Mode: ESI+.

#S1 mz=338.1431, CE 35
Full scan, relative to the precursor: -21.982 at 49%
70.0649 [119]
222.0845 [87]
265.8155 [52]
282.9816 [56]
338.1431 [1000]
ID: Ion formula C12H21N5NaO5+; adduct and structure open. This ion alone may not settle the call. (p = 0.91). Elutes at 328 s.
Assigned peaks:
  70.0649: C4H8N+
  222.0845: C8H13N3NaO3+ loss of C4H8N2O2
  338.1431: C12H21N5NaO5+ (precursor)

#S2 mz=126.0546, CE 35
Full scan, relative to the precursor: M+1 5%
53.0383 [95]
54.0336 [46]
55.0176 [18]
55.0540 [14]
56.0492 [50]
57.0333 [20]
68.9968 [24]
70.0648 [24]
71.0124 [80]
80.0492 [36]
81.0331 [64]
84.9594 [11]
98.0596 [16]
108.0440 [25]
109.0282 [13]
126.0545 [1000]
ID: Ion formula C6H8NO2+; adduct and structure open. (p = 1.00). Elutes at 329 s.
Assigned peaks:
  53.0383: C4H5+ loss of C2H3NO2
  54.0336: C3H4N+ loss of C3H4O2
  55.0176: C3H3O+ loss of C3H5NO
  55.0540: C4H7+ loss of C2HNO2
  56.0492: C3H6N+ loss of C3H2O2
  57.0333: C3H5O+ loss of C3H3NO
  68.9968: C3HO2+ loss of C3H7N
  70.0648: C4H8N+ loss of C2O2
  71.0124: C3H3O2+ loss of C3H5N
  80.0492: C5H6N+ loss of CH2O2
  81.0331: C5H5O+ loss of CH3NO
  98.0596: C5H8NO+ loss of CO
  108.0440: C6H6NO+ loss of H2O
  109.0282: C6H5O2+ loss of NH3
  126.0545: C6H8NO2+ (precursor)

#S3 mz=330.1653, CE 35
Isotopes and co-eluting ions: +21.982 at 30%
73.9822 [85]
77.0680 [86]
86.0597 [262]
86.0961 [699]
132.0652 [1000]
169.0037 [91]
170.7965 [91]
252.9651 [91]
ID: C14H24N3O6+; most likely C14H23N3O6 as [M+H]+. No structure assigned. Class: Carboxylic acids and derivatives. (p = 0.95). Elutes at 330 s.
Assigned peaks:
  86.0597: C4H8NO+
  86.0961: C5H12N+
  132.0652: C5H10NO3+ loss of C9H14N2O3

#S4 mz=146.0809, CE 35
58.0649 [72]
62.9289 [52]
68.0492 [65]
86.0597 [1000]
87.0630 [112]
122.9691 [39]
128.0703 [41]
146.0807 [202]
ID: C6H12NO3+; most likely C6H11NO3 as [M+H]+. No structure assigned. (p = 0.96). Elutes at 330 s.
Chance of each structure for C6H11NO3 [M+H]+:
  COC(=O)C1CC(O)CN1 0.43
  something else 0.57
Assigned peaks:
  58.0649: C3H8N+ loss of C3H4O3
  68.0492: C4H6N+ loss of C2H6O3
  86.0597: C4H8NO+ loss of C2H4O2
  128.0703: C6H10NO2+ loss of H2O
  146.0807: C6H12NO3+ (precursor)

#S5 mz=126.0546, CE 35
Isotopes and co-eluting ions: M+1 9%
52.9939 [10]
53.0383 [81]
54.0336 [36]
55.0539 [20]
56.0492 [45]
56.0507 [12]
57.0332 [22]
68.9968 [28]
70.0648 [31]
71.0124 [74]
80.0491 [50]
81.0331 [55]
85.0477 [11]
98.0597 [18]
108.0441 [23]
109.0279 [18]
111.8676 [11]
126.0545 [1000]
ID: Ion formula C6H8NO2+; adduct and structure open. (p = 1.00). Elutes at 332 s.
Assigned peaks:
  53.0383: C4H5+ loss of C2H3NO2
  54.0336: C3H4N+ loss of C3H4O2
  55.0539: C4H7+ loss of C2HNO2
  56.0492: C3H6N+ loss of C3H2O2
  57.0332: C3H5O+ loss of C3H3NO
  68.9968: C3HO2+ loss of C3H7N
  70.0648: C4H8N+ loss of C2O2
  71.0124: C3H3O2+ loss of C3H5N
  80.0491: C5H6N+ loss of CH2O2
  81.0331: C5H5O+ loss of CH3NO
  98.0597: C5H8NO+ loss of CO
  108.0441: C6H6NO+ loss of H2O
  109.0279: C6H5O2+ loss of NH3
  126.0545: C6H8NO2+ (precursor)

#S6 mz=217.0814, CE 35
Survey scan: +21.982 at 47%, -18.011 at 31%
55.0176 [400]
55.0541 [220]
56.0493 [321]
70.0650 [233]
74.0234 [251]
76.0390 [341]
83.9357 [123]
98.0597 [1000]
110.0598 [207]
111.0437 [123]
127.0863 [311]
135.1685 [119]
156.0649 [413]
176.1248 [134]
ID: Ion formula C8H13N2O5+; adduct and structure open. Class: Carboxylic acids and derivatives. (p = 0.99). Elutes at 333 s.
Assigned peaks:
  55.0176: C3H3O+ loss of C5H10N2O4
  55.0541: C4H7+ loss of C4H6N2O5
  56.0493: C3H6N+ loss of C5H7NO5
  70.0650: C4H8N+ loss of C4H5NO5
  74.0234: C2H4NO2+ loss of C6H9NO3
  76.0390: C2H6NO2+ loss of C6H7NO3
  98.0597: C5H8NO+ loss of C3H5NO4
  110.0598: C6H8NO+ loss of C2H5NO4
  111.0437: C6H7O2+ loss of C2H6N2O3
  127.0863: C6H11N2O+ loss of C2H2O4
  156.0649: C7H10NO3+ loss of CH3NO2

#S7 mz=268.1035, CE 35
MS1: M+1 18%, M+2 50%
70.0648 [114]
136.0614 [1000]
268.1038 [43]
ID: Ion formula probably C10H14N5O4+. (p = 0.87). Elutes at 333 s.
Chance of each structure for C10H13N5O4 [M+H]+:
  2-(hydroxymethyl)-5-(2-imino-1H-purin-9-yl)oxolane-3,4-diol, N=c1nc2c(c[nH]1)ncn2C1OC(CO)C(O)C1O 0.20
  Adenosine, Nc1ncnc2c1ncn2C1OC(CO)C(O)C1O 0.09
  Nc1nncc2c1ncn2C1OC(CO)C(O)C1O 0.05
  something else 0.66
Assigned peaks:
  70.0648: C4H8N+ loss of C6H6N4O4
  136.0614: C5H6N5+ loss of C5H8O4
  268.1038: C10H14N5O4+ (precursor)

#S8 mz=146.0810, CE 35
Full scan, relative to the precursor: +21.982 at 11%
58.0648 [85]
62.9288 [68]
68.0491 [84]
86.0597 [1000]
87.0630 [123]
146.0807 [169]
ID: C6H12NO3+; most likely C6H11NO3 as [M+H]+. No structure assigned. (p = 0.96). Elutes at 334 s.
Chance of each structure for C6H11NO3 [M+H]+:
  COC(=O)C1CC(O)CN1 0.43
  something else 0.57
Assigned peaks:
  58.0648: C3H8N+ loss of C3H4O3
  68.0491: C4H6N+ loss of C2H6O3
  86.0597: C4H8NO+ loss of C2H4O2
  146.0807: C6H12NO3+ (precursor)

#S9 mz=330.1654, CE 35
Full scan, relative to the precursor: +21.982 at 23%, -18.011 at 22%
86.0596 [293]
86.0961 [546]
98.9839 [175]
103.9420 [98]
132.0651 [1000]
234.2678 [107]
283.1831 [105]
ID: C14H24N3O6+; most likely C14H23N3O6 as [M+H]+. No structure assigned. Class: Carboxylic acids and derivatives. (p = 0.96). Elutes at 335 s.
Assigned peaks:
  86.0596: C4H8NO+
  86.0961: C5H12N+
  132.0651: C5H10NO3+ loss of C9H14N2O3

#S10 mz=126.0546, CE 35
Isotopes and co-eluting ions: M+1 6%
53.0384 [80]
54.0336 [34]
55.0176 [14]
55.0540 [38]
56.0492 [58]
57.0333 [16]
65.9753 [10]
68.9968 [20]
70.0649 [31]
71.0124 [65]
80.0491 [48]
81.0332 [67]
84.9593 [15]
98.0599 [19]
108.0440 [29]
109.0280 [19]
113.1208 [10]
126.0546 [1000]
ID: Ion formula C6H8NO2+; adduct and structure open. (p = 1.00). Elutes at 335 s.
Assigned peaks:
  53.0384: C4H5+ loss of C2H3NO2
  54.0336: C3H4N+ loss of C3H4O2
  55.0176: C3H3O+ loss of C3H5NO
  55.0540: C4H7+ loss of C2HNO2
  56.0492: C3H6N+ loss of C3H2O2
  57.0333: C3H5O+ loss of C3H3NO
  68.9968: C3HO2+ loss of C3H7N
  70.0649: C4H8N+ loss of C2O2
  71.0124: C3H3O2+ loss of C3H5N
  80.0491: C5H6N+ loss of CH2O2
  81.0332: C5H5O+ loss of CH3NO
  98.0599: C5H8NO+ loss of CO
  108.0440: C6H6NO+ loss of H2O
  109.0280: C6H5O2+ loss of NH3
  126.0546: C6H8NO2+ (precursor)

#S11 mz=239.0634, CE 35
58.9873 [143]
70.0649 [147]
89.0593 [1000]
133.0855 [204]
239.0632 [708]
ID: Ion formula C8H12N2NaO5+; adduct and structure open. Class: Carboxylic acids and derivatives. This ion alone may not settle the call. (p = 0.97). Elutes at 337 s.
Assigned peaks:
  70.0649: C4H8N+ loss of C4H4NNaO5
  89.0593: C4H9O2+ loss of C4H3N2NaO3
  239.0632: C8H12N2NaO5+ (precursor)

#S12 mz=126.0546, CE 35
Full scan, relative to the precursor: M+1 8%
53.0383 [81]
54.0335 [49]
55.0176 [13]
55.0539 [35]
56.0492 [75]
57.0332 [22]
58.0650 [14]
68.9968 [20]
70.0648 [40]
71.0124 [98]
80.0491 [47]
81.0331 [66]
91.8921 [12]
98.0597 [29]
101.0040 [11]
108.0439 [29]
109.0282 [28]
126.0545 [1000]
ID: Ion formula C6H8NO2+; adduct and structure open. (p = 1.00). Elutes at 338 s.
Assigned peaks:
  53.0383: C4H5+ loss of C2H3NO2
  54.0335: C3H4N+ loss of C3H4O2
  55.0176: C3H3O+ loss of C3H5NO
  55.0539: C4H7+ loss of C2HNO2
  56.0492: C3H6N+ loss of C3H2O2
  57.0332: C3H5O+ loss of C3H3NO
  68.9968: C3HO2+ loss of C3H7N
  70.0648: C4H8N+ loss of C2O2
  71.0124: C3H3O2+ loss of C3H5N
  80.0491: C5H6N+ loss of CH2O2
  81.0331: C5H5O+ loss of CH3NO
  98.0597: C5H8NO+ loss of CO
  108.0439: C6H6NO+ loss of H2O
  109.0282: C6H5O2+ loss of NH3
  126.0545: C6H8NO2+ (precursor)

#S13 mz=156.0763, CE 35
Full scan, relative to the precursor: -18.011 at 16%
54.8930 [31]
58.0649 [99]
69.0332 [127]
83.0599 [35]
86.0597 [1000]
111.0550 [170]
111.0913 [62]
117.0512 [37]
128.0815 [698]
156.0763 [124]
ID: Ion formula C6H10N3O2+; adduct and structure open. (p = 1.00). Elutes at 338 s.
Assigned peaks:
  58.0649: C3H8N+ loss of C3H2N2O2
  69.0332: C4H5O+ loss of C2H5N3O
  86.0597: C4H8NO+ loss of C2H2N2O
  111.0550: C5H7N2O+ loss of CH3NO
  128.0815: C5H10N3O+ loss of CO
  156.0763: C6H10N3O2+ (precursor)

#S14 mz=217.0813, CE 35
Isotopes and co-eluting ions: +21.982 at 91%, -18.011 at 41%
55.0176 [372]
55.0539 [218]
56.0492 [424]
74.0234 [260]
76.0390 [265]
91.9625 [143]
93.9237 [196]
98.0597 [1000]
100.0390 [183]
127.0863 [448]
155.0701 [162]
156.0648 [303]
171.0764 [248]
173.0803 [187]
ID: Ion formula C8H13N2O5+; adduct and structure open. Class: Carboxylic acids and derivatives. (p = 0.99). Elutes at 339 s.
Assigned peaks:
  55.0176: C3H3O+ loss of C5H10N2O4
  55.0539: C4H7+ loss of C4H6N2O5
  56.0492: C3H6N+ loss of C5H7NO5
  74.0234: C2H4NO2+ loss of C6H9NO3
  76.0390: C2H6NO2+ loss of C6H7NO3
  98.0597: C5H8NO+ loss of C3H5NO4
  100.0390: C4H6NO2+ loss of C4H7NO3
  127.0863: C6H11N2O+ loss of C2H2O4
  156.0648: C7H10NO3+ loss of CH3NO2
  171.0764: C7H11N2O3+ loss of CH2O2

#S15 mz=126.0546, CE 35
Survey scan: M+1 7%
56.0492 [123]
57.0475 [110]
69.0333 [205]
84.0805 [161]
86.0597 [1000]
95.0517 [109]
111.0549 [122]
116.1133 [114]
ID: Ion formula C6H8NO2+; adduct and structure open. (p = 0.99). Elutes at 339 s.
Chance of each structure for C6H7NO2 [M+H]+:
  1-(2-oxoethenyl)pyrrolidin-2-one, O=C=CN1CCCC1=O 0.11
  something else 0.89
Assigned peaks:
  56.0492: C3H6N+ loss of C3H2O2
  69.0333: C4H5O+ loss of C2H3NO

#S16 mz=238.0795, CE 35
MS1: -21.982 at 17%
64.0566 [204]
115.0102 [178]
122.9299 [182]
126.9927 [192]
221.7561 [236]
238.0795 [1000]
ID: Unknown. Elutes at 340 s.

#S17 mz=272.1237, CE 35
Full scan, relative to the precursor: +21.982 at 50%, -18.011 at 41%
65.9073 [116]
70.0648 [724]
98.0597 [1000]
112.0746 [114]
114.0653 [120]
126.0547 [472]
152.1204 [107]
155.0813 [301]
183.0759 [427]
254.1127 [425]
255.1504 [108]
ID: C11H18N3O5+; most likely C11H17N3O5 as [M+H]+. No structure assigned. Class: Carboxylic acids and derivatives. (p = 0.89). Elutes at 342 s.
Chance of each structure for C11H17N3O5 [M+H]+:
  CC(NC(=O)C1CCCN1C=O)C(=O)NCC(=O)O (in silico) 0.21
  something else 0.79
Assigned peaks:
  70.0648: C4H8N+
  98.0597: C5H8NO+ loss of C6H10N2O4
  112.0746: C6H10NO+ loss of C5H8N2O4
  114.0653: C4H8N3O+ loss of C7H10O4
  126.0547: C6H8NO2+ loss of C5H10N2O3
  155.0813: C7H11N2O2+ loss of C4H7NO3
  183.0759: C8H11N2O3+ loss of C3H7NO2
  254.1127: C11H16N3O4+ loss of H2O

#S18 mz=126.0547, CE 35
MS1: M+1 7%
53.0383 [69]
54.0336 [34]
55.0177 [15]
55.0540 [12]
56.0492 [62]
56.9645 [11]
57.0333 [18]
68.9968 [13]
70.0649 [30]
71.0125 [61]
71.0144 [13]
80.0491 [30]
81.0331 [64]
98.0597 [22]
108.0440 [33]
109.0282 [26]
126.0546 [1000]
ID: Ion formula C6H8NO2+; adduct and structure open. (p = 1.00). Elutes at 343 s.
Assigned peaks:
  53.0383: C4H5+ loss of C2H3NO2
  54.0336: C3H4N+ loss of C3H4O2
  55.0177: C3H3O+ loss of C3H5NO
  55.0540: C4H7+ loss of C2HNO2
  56.0492: C3H6N+ loss of C3H2O2
  57.0333: C3H5O+ loss of C3H3NO
  68.9968: C3HO2+ loss of C3H7N
  70.0649: C4H8N+ loss of C2O2
  71.0125: C3H3O2+ loss of C3H5N
  80.0491: C5H6N+ loss of CH2O2
  81.0331: C5H5O+ loss of CH3NO
  98.0597: C5H8NO+ loss of CO
  108.0440: C6H6NO+ loss of H2O
  109.0282: C6H5O2+ loss of NH3
  126.0546: C6H8NO2+ (precursor)

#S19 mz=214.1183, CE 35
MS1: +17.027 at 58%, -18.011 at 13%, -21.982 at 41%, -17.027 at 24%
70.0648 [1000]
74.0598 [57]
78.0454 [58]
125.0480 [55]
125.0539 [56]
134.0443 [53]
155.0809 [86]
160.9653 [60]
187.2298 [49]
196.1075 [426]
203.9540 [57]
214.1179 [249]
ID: Ion formula C9H16N3O3+; adduct and structure open. (p = 0.99). Elutes at 343 s.
Assigned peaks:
  70.0648: C4H8N+ loss of C5H8N2O3
  74.0598: C3H8NO+ loss of C6H8N2O2
  155.0809: C7H11N2O2+ loss of C2H5NO
  196.1075: C9H14N3O2+ loss of H2O
  214.1179: C9H16N3O3+ (precursor)

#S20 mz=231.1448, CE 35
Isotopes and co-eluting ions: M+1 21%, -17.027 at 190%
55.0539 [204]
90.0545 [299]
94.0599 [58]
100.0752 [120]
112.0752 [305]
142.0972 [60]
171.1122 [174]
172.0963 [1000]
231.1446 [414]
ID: C9H19N4O3+; most likely C9H18N4O3 as [M+H]+. No structure assigned. Class: Carboxylic acids and derivatives. (p = 0.99). Elutes at 344 s.
Chance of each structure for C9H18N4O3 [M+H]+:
  COC(=O)CNC(=O)CCCCN=C(N)N (in silico) 0.09
  NC(N)=NCCCCC(=O)NCCC(=O)O (in silico) 0.08
  something else 0.83
Assigned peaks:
  55.0539: C4H7+ loss of C5H12N4O3
  90.0545: C3H8NO2+ loss of C6H11N3O
  100.0752: C5H10NO+ loss of C4H9N3O2
  112.0752: C6H10NO+ loss of C3H9N3O2
  142.0972: C6H12N3O+ loss of C3H7NO2
  171.1122: C8H15N2O2+ loss of CH4N2O
  172.0963: C8H14NO3+ loss of CH5N3
  231.1446: C9H19N4O3+ (precursor)

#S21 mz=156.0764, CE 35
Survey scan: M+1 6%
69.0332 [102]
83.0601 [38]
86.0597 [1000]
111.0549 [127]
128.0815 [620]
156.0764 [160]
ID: Ion formula C6H10N3O2+; adduct and structure open. (p = 1.00). Elutes at 344 s.
Assigned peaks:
  69.0332: C4H5O+ loss of C2H5N3O
  86.0597: C4H8NO+ loss of C2H2N2O
  111.0549: C5H7N2O+ loss of CH3NO
  128.0815: C5H10N3O+ loss of CO
  156.0764: C6H10N3O2+ (precursor)

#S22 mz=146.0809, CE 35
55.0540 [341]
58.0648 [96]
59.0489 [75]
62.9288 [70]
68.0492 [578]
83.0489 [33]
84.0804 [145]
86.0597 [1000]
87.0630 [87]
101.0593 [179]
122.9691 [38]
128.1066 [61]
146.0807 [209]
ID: C6H12NO3+; most likely C6H11NO3 as [M+H]+. No structure assigned. (p = 0.97). Elutes at 345 s.
Chance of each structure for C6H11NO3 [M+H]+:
  COC(=O)C1CC(O)CN1 0.43
  something else 0.57
Assigned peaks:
  55.0540: C4H7+ loss of C2H5NO3
  58.0648: C3H8N+ loss of C3H4O3
  59.0489: C3H7O+ loss of C3H5NO2
  68.0492: C4H6N+ loss of C2H6O3
  84.0804: C5H10N+ loss of CH2O3
  86.0597: C4H8NO+ loss of C2H4O2
  101.0593: C5H9O2+ loss of CH3NO
  146.0807: C6H12NO3+ (precursor)

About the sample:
Organism or sample type: Homo sapiens
Instrument: Obitrap ID-X Tribrid
Material: tibial bone
Decomposition stage: Skeletonised
Clinical group: deceased body donor
Method: HILIC, positive ESI, metabolomics
Time: 790 days post-mortem
Project: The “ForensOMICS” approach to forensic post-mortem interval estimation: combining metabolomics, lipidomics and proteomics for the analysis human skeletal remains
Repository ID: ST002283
